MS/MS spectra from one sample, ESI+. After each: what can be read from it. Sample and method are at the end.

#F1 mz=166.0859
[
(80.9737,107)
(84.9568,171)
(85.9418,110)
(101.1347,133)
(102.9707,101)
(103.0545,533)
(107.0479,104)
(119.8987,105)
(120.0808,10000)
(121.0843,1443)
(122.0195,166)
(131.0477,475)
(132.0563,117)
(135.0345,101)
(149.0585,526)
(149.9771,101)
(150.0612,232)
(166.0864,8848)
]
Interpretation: Level 2: Phenylalanine | C9H11NO2 | [M+H]+ | NC(Cc1ccccc1)C(=O)O. Compound class: Organic acids and derivatives / Carboxylic acids and derivatives. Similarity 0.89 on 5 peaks. Eluted at 47 s.

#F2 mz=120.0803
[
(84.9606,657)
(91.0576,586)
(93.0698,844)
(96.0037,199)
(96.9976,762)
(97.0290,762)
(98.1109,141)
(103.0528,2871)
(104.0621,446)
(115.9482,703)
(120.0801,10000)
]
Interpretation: The ion is C8H10N+. Eluted at 51 s.

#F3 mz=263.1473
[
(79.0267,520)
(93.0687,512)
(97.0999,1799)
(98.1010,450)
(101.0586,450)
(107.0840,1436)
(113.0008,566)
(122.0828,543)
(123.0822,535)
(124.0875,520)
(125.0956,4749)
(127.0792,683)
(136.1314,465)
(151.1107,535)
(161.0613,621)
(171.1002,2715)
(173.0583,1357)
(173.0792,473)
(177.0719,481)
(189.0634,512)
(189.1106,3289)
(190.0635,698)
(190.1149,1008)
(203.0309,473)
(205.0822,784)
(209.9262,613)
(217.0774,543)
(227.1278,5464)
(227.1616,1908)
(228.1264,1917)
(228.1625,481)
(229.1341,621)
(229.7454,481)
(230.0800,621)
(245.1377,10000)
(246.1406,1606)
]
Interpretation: Likely formula C12H22O6 ([M+H]+, ion C12H23O6+). Class: Hydroxy acids and derivatives. Eluted at 186 s.

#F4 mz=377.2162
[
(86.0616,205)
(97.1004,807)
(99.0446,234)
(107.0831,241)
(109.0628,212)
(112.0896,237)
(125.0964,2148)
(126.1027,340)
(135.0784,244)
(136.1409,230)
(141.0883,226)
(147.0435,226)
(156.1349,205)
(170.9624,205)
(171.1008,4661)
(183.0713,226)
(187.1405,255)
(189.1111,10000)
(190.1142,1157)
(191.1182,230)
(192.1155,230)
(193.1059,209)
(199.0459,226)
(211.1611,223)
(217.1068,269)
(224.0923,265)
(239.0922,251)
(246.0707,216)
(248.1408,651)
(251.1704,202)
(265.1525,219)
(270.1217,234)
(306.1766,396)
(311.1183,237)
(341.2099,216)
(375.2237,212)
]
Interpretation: Fragments: 189.1111 C9H17O4+, 171.1008 C9H15O3+, 125.0964 C8H13O+. The ion is C18H33O8+. Class: Fatty Acyls. Eluted at 193 s.

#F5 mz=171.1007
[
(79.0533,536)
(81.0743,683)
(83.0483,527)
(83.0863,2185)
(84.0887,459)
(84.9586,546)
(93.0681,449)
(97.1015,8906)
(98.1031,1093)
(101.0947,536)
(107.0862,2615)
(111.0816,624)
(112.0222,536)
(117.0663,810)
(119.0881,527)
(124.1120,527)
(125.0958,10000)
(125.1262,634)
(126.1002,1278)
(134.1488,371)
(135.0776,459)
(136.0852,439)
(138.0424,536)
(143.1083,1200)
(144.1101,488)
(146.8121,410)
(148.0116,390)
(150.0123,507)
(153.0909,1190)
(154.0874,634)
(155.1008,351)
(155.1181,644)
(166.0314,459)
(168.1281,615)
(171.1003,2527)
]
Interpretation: The ion is C9H15O3+. Eluted at 194 s.
Candidates for C9H14O3 [M+H]+, with the chance of each: 3-butyl-3-methyloxolane-2,5-dione, CCCCC1(C)CC(=O)OC1=O 6%; 4-butyloxane-2,6-dione, CCCCC1CC(=O)OC(=O)C1 4%; other 90%

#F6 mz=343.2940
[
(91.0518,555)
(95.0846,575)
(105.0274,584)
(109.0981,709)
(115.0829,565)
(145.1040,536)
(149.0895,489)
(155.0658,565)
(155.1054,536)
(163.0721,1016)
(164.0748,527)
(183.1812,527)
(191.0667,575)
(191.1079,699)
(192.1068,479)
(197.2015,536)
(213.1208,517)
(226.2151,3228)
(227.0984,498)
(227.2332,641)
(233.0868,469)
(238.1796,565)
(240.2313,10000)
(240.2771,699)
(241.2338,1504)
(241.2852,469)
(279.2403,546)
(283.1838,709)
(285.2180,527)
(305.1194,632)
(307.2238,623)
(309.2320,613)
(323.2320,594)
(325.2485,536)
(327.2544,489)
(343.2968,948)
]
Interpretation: Peaks explained: 279.2403 C17H31N2O+, 240.2313 C15H30NO+, 226.2151 C14H28NO+, 95.0846 C7H11+. The ion is C19H39N2O3+. Class: Carboxylic acids and derivatives. Eluted at 315 s.

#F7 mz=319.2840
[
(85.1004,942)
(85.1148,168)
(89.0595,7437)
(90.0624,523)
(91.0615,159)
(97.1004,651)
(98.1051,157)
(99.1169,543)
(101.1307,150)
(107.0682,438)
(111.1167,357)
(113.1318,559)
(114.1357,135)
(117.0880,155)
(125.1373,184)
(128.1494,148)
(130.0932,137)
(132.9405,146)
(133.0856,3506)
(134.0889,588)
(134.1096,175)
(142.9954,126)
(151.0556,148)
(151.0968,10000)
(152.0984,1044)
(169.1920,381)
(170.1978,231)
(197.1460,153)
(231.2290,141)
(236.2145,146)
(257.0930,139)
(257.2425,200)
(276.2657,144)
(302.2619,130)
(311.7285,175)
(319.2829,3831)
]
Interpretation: Fragments: 151.0968 C6H15O4+, 85.1004 C6H13+. The ion is C18H39O4+. Class: Organooxygen compounds. Eluted at 350 s.

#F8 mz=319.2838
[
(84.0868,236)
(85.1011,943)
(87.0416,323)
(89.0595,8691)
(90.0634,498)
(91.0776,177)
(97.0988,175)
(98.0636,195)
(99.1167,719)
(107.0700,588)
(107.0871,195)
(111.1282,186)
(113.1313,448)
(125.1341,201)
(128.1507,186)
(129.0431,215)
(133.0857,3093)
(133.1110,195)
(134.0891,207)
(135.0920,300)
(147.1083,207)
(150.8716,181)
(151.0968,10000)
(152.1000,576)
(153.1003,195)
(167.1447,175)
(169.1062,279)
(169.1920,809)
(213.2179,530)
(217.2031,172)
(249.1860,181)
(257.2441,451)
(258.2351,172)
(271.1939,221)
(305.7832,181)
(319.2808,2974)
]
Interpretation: The ion is C18H39O4+. Class: Organooxygen compounds. Eluted at 353 s.

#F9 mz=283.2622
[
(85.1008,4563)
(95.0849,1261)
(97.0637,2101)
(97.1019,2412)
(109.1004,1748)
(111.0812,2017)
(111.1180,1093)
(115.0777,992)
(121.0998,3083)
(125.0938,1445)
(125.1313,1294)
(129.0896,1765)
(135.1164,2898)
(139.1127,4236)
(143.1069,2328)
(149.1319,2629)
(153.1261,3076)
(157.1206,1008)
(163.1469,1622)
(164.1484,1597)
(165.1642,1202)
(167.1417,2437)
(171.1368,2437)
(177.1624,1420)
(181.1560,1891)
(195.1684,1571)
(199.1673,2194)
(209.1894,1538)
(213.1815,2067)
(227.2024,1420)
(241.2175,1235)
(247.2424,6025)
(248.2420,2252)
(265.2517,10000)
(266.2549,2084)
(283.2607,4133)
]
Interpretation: The ion is C18H35O2+. Eluted at 399 s.

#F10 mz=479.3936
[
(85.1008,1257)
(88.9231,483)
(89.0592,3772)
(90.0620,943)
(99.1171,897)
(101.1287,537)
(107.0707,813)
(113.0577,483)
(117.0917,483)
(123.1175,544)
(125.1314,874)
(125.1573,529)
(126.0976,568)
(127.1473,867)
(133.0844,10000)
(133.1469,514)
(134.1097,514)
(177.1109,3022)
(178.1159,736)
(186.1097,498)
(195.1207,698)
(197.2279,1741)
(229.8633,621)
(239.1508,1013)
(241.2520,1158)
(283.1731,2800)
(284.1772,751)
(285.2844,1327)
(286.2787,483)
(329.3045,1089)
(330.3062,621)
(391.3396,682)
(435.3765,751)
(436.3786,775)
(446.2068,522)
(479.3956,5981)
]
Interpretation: Likely formula C26H54O7 ([M+H]+, ion C26H55O7+). Class: Organooxygen compounds. Eluted at 450 s.
Candidates for C26H54O7 [M+H]+, with the chance of each: 3,6,9,12,15,18-Hexaoxadotriacontan-1-ol, CCCCCCCCCCCCCCOCCOCCOCCOCCOCCOCCO 47%; other 53%

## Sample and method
Organism: Homo sapiens
MS platform: maXis
Extract: ethanol-water (1:1)
Method: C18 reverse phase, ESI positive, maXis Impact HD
Clinical group: healthy
Material: skin swab, palm
Dataset: Forensic study, swabs of hands and objects, 80 volunteers.
MassIVE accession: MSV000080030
